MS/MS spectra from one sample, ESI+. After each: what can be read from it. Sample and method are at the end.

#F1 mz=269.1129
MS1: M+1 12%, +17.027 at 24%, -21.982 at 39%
abundant, >25%:
89.0600 [C4H9O2+ loss of C8H8N2O3],103.0388 [C4H7O3+ loss of C8H10N2O2],134.0963 [C9H12N+ loss of C3H5NO5],161.1077 [C10H13N2+ loss of C2H4O5],178.0860 [C10H12NO2+ loss of C2H5NO3],205.0972 [C11H13N2O2+ loss of CH2O2 + H2O],253.1285,269.1140 [C12H17N2O5+ (precursor)]
less abundant, 5-25%:
70.0655 [C4H8N+ loss of C8H9NO5],72.0813 [C4H10N+ loss of C8H7NO5],73.0847,84.0810 [C5H10N+ loss of C7H7NO5],86.0964 [C5H12N+ loss of C7H5NO5],87.0443 [C4H7O2+ loss of C8H10N2O3],130.0500 [C5H8NO3+ loss of C7H9NO2],133.0859,197.1283 [C10H17N2O2+ loss of C2O3],207.1228,223.1080 [C11H15N2O3+ loss of CH2O2],225.1231 [C11H17N2O3+ loss of CO2],235.1175,252.1486
Annotation: Ion formula probably C12H17N2O5+. tR 264 s. CE 30.

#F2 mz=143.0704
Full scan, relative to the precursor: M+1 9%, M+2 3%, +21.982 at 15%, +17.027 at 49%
abundant, >25%:
57.0340 [C3H5O+ loss of C4H6O2],82.9942,85.0285 [C4H5O2+ loss of C3H6O],120.0235,127.8771
Annotation: The ion is C7H11O3+. tR 276 s. CE 30.
Candidates for C7H10O3 [M+H]+, with the chance of each: 2-Ethyl-4-Hydroxy-5-Methylfuran-3(2h)-One, CCC1OC(C)=C(O)C1=O 0.11; none of these 0.89

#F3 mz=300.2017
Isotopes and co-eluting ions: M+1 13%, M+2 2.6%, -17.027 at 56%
abundant, >25%:
86.0966,89.0597 [C4H9O2+],133.0858,283.1751 [C12H27O7+ loss of NH3]
less abundant, 5-25%:
70.0658,177.1122,284.1790
low abundance, <5%:
69.0705,83.0857,84.0445,84.0814,87.0441,92.9433,116.0707,130.0865,158.1183,169.0607,195.1224 [C8H19O5+ loss of C4H11NO2],225.0212,229.1561,239.1479,262.9073
Annotation: The ion is C12H30NO7+. tR 277 s. CE 30.

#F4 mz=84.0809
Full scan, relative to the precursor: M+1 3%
abundant, >25%:
56.0501 [C3H6N+ loss of C2H4],84.0809 [C5H10N+ (precursor)]
less abundant, 5-25%:
67.0548 [C5H7+ loss of NH3]
low abundance, <5%:
55.0549 [C4H7+ loss of CH3N],72.0321
Annotation: The ion is C5H10N+. tR 268 s. CE 30.
Candidates, with the chance of each: Prolinol, OCC1CCCN1 as [M+H-H2O]+ 0.21; piperidin-3-ol, OC1CCCNC1 as [M+H-H2O]+ 0.10; Tetrahydropyridine, C1=CNCCC1 as [M+H]+ 0.05; none of these 0.64

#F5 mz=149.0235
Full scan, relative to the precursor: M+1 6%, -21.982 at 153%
abundant, >25%:
149.0235 [C8H5O3+ (precursor)]
less abundant, 5-25%:
53.8952,53.9553,65.0391 [C5H5+ loss of C3O3],121.0283 [C7H5O2+ loss of CO]
Annotation: The ion is C8H5O3+. tR 276 s. CE 30.

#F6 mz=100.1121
abundant, >25%:
56.0501 [C3H6N+ loss of C3H8],82.0653
less abundant, 5-25%:
55.0549 [C4H7+ loss of C2H7N],72.0812 [C4H10N+ loss of C2H4],83.0857 [C6H11+ loss of NH3],100.1119 [C6H14N+ (precursor)]
low abundance, <5%:
55.0185,57.0534,57.0704 [C4H9+ loss of C2H5N],58.0293,72.0448,83.0493
Annotation: C6H14N+; most likely C6H13N as [M+H]+. No structure assigned. tR 275 s. CE 30.
Candidates for C6H13N [M+H]+, with the chance of each: Cyclohexylamine, NC1CCCCC1 0.44; none of these 0.56

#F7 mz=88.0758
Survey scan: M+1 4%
abundant, >25%:
70.0656 [C4H8N+ loss of H2O],88.0758 [C4H10NO+ (precursor)]
less abundant, 5-25%:
53.0393 [C4H5+ loss of H2O + NH3],71.0497 [C4H7O+ loss of NH3]
low abundance, <5%:
61.0289,70.9422,71.0134,71.0689,72.0812,72.9986,86.0067
Annotation: The ion is C4H10NO+. May be an in-source fragment. tR 263 s. CE 30.

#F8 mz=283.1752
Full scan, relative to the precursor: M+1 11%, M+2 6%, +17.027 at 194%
abundant, >25%:
89.0598 [C4H9O2+ (*CCOCCO)],133.0858,239.1492 [C10H23O6+ loss of C2H4O]
less abundant, 5-25%:
70.0656,177.1116 [C8H17O4+ (*CCOCCOCCOCCO)],283.1747 [C12H27O7+ (precursor)]
low abundance, <5%:
57.0705,71.0861,74.0609,84.0811,87.0442 [C4H7O2+ loss of C8H20O5],91.9534,96.9460,97.1013,107.0700,120.0808,140.0188,151.0963 [C6H15O4+ (*OCCOCCOCCO)],162.0408,195.1226 [C8H19O5+ (*OCCOCCOCCOCCO)],247.7609
Annotation: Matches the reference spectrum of Hexaethylene glycol. Formula C12H26O7, ion [M+H]+, structure OCCOCCOCCOCCOCCOCCO. Belongs to Organic oxygen compounds / Organooxygen compounds. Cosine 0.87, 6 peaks. tR 257 s. CE 30.

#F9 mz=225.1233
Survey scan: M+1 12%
abundant, >25%:
136.1121 [C9H14N+ loss of C2H3NO3],225.1231 [C11H17N2O3+ (precursor)]
less abundant, 5-25%:
69.0704 [C5H9+ loss of C6H8N2O3],80.0498 [C5H6N+ loss of C6H11NO3],84.0811 [C5H10N+ loss of C6H7NO3],86.0966 [C5H12N+ loss of C6H5NO3],122.0240 [C6H4NO2+ loss of C5H13NO],134.0962 [C9H12N+ loss of C2H5NO3],152.0345 [C7H6NO3+ loss of C4H11N],153.1387 [C9H17N2+ loss of C2O3],162.0916 [C10H12NO+ loss of CH5NO2],166.0582,181.1334 [C10H17N2O+ loss of CO2]
low abundance, <5%:
93.0702 [C7H9+ loss of C4H8N2O3],94.0732,108.0443 [C6H6NO+ loss of C5H11NO2],120.0804,161.1073,163.1231 [C10H15N2+ loss of CH2O3],164.1074 [C10H14NO+ loss of CH3NO2],183.0656,189.1027 [C11H13N2O+ loss of 2 H2O]
Annotation: C11H17N2O3+; most likely C11H16N2O3 as [M+H]+. No structure assigned. tR 272 s. CE 30.
Candidates for C11H16N2O3 [M+H]+, with the chance of each: NCCCCCn1c(C=O)ccc1C(=O)O (in silico) 0.12; none of these 0.88

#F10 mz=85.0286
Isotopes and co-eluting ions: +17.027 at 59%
abundant, >25%:
57.0341 [C3H5O+ loss of CO],85.0286 [C4H5O2+ (precursor)]
less abundant, 5-25%:
57.0703,67.0172 [C4H3O+ loss of H2O],67.0547,69.0341,69.0706
Annotation: The ion is C4H5O2+. May be an in-source fragment. tR 261 s. CE 30.

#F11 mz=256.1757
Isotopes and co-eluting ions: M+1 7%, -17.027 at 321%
abundant, >25%:
89.0597 [C4H9O2+ (*CCOCCO)],133.0856,239.1487 [C10H23O6+ loss of NH3]
less abundant, 5-25%:
84.0812,86.0964,87.0442 [C4H7O2+ loss of C6H19NO4],107.0706 [C4H11O3+ (*OCCOCCO)],130.0866,144.1835,177.1118 [C8H17O4+ (*CCOCCOCCOCCO)],195.1225 [C8H19O5+ (*OCCOCCOCCOCCO)],227.7596
Annotation: Best structure, with high confidence: pentaethylene glycol, OCCOCCOCCOCCOCCO (C10H22O6, [M+NH4]+). Class: Organooxygen compounds. tR 255 s. CE 30.
Candidates for C10H22O6 [M+NH4]+, with the chance of each: pentaethylene glycol, OCCOCCOCCOCCOCCO 0.90; none of these 0.10

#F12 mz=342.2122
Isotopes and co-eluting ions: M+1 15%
abundant, >25%:
70.0657,86.0966,89.0598 [C4H9O2+],103.0390 [C4H7O3+],279.1441 [C12H23O7+ loss of C2H9NO],297.1550 [C12H25O8+ loss of C2H7N],342.2123 [C14H32NO8+ (precursor)]
less abundant, 5-25%:
87.0443 [C4H7O2+],89.8801,116.0703,117.0912 [C6H13O2+],133.0864,163.0968 [C7H15O4+ loss of C7H17NO4],178.0723,220.7992,229.1562,326.1729
Annotation: The ion is C14H32NO8+. tR 273 s. CE 30.

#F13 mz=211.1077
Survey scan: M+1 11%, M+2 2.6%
abundant, >25%:
72.0812 [C4H10N+ loss of C6H5NO3],122.0963 [C8H12N+ loss of C2H3NO3],139.1228 [C8H15N2+ loss of C2O3],150.0914 [C9H12NO+ loss of CH3NO2],152.0342 [C7H6NO3+ loss of C3H9N],167.1179 [C9H15N2O+ loss of CO2],211.1082 [C10H15N2O3+ (precursor)]
less abundant, 5-25%:
70.0657 [C4H8N+ loss of C6H7NO3],80.0499 [C5H6N+ loss of C5H9NO3],86.0968 [C5H12N+ loss of C5H3NO3],108.0443 [C6H6NO+ loss of C4H9NO2],120.0807 [C8H10N+ loss of C2H5NO3],122.0234 [C6H4NO2+ loss of C4H11NO],148.0760 [C9H10NO+ loss of CH5NO2],149.1074 [C9H13N2+ loss of CH2O3],175.0868 [C10H11N2O+ loss of 2 H2O],193.0977 [C10H13N2O2+ loss of H2O],194.0812 [C10H12NO3+ loss of NH3]
low abundance, <5%:
68.0501 [C4H6N+ loss of C6H9NO3],132.0814 [C9H10N+ loss of CH5NO3],137.0603 [C8H9O2+ loss of C2H6N2O],141.1023 [C7H13N2O+ loss of C3H2O2]
Annotation: C10H15N2O3+; most likely C10H14N2O3 as [M+H]+. No structure assigned. tR 266 s. CE 30.
Candidates for C10H14N2O3 [M+H]+, with the chance of each: NCCCCn1c(C=O)ccc1C(=O)O (in silico) 0.12; none of these 0.88

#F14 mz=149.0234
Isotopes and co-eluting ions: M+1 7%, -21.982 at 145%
abundant, >25%:
149.0233 [C8H5O3+ (precursor)]
less abundant, 5-25%:
65.0391 [C5H5+ loss of C3O3],121.0287 [C7H5O2+ loss of CO],125.9607
low abundance, <5%:
74.0833
Annotation: The ion is C8H5O3+. tR 260 s. CE 30.

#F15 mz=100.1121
abundant, >25%:
56.0501 [C3H6N+ loss of C3H8],82.0653
less abundant, 5-25%:
55.0548 [C4H7+ loss of C2H7N],72.0812 [C4H10N+ loss of C2H4],83.0857 [C6H11+ loss of NH3]
low abundance, <5%:
57.0704,58.0293,68.9159,69.0339,72.0446,100.1120 [C6H14N+ (precursor)]
Annotation: C6H14N+; most likely C6H13N as [M+H]+. No structure assigned. tR 259 s. CE 30.
Candidates for C6H13N [M+H]+, with the chance of each: Cyclohexylamine, NC1CCCCC1 0.44; none of these 0.56

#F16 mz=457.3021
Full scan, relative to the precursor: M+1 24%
abundant, >25%:
86.0966 [C5H12N+],116.0706 [C5H10NO2+],229.1547 [C11H21N2O3+]
less abundant, 5-25%:
70.0656 [C4H8N+],188.0706 [C11H10NO2+],212.2326
low abundance, <5%:
64.0288,113.1510,128.9729
Annotation: The ion is C22H41N4O6+. Class: Carboxylic acids and derivatives. tR 257 s. CE 30.

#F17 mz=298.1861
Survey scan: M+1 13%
abundant, >25%:
87.0442 [C4H7O2+]
less abundant, 5-25%:
70.0655,73.0289 [C3H5O2+],80.0496,86.0964,89.0599 [C4H9O2+],103.0390 [C4H7O3+ loss of C8H21NO4],131.0699 [C6H11O3+ loss of C6H17NO4],133.0857,136.0619,175.0965,235.1180 [C10H19O6+ loss of C2H9NO],253.1278 [C10H21O7+ loss of C2H7N],263.1461,298.1851 [C12H28NO7+ (precursor)]
low abundance, <5%:
57.0707 [C4H9+],59.0496 [C3H7O+]
Annotation: C12H28NO7+; most likely C12H24O7 as [M+NH4]+. No structure assigned. tR 277 s. CE 30.
Candidates for C12H24O7 [M+NH4]+, with the chance of each: O=CCOCCOCCOCCOCCOCCO 0.14; 1,4,7,10,13,16-hexaoxacyclooctadecan-2-ol, OC1COCCOCCOCCOCCOCCO1 0.06; none of these 0.80

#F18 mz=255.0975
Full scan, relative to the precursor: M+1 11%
abundant, >25%:
89.0597 [C4H9O2+ loss of C7H6N2O3],120.0807 [C8H10N+ loss of C3H5NO5],133.0858,164.0705 [C9H10NO2+ loss of C2H5NO3],191.0814 [C10H11N2O2+ loss of CH2O2 + H2O],239.1489
less abundant, 5-25%:
70.0656 [C4H8N+ loss of C7H7NO5],116.0704 [C5H10NO2+ loss of C6H5NO3],134.0963 [C9H12N+ loss of C2H3NO5],147.0917 [C9H11N2+ loss of C2H4O5],148.0754 [C9H10NO+ loss of C2H5NO4],151.0966,177.1119,183.1123 [C9H15N2O2+ loss of C2O3],192.1017,209.0930 [C10H13N2O3+ loss of CH2O2],209.1284,237.1317,255.0979 [C11H15N2O5+ (precursor)]
low abundance, <5%:
84.0809 [C5H10N+ loss of C6H5NO5],165.1019 [C9H13N2O+ loss of C2H2O4],211.1072 [C10H15N2O3+ loss of CO2]
Annotation: The ion is C11H15N2O5+. Class: Carboxylic acids and derivatives. tR 266 s. CE 30.

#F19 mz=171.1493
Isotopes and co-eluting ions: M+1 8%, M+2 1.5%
abundant, >25%:
72.0448 [C3H6NO+ loss of C6H13N],89.0709 [C3H9N2O+ loss of C6H10],171.1491 [C9H19N2O+ (precursor)]
less abundant, 5-25%:
55.0548 [C4H7+ loss of C5H12N2O],69.0703 [C5H9+ loss of C4H10N2O],83.0857 [C6H11+ loss of C3H8N2O],148.9774
low abundance, <5%:
57.0704,90.0738,95.0851,109.1029,125.1325,125.9611,130.9661
Annotation: C9H19N2O+; most likely C9H18N2O as [M+H]+. No structure assigned. tR 264 s. CE 30.
Candidates for C9H18N2O [M+H]+, with the chance of each: 3-Cyclohexyl-1,1-dimethylurea, CN(C)C(=O)NC1CCCCC1 0.28; none of these 0.72

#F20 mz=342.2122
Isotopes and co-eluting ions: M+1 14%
abundant, >25%:
67.0309,70.0656,86.0963,89.0600 [C4H9O2+],103.0390 [C4H7O3+],110.0715,279.1424,297.1547 [C12H25O8+ loss of C2H7N],342.2124 [C14H32NO8+ (precursor)]
less abundant, 5-25%:
92.1024,282.9142,307.2585
Annotation: The ion is C14H32NO8+. tR 258 s. CE 30.

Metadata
Instrument: Thermo Scientific Q Exactive Plus
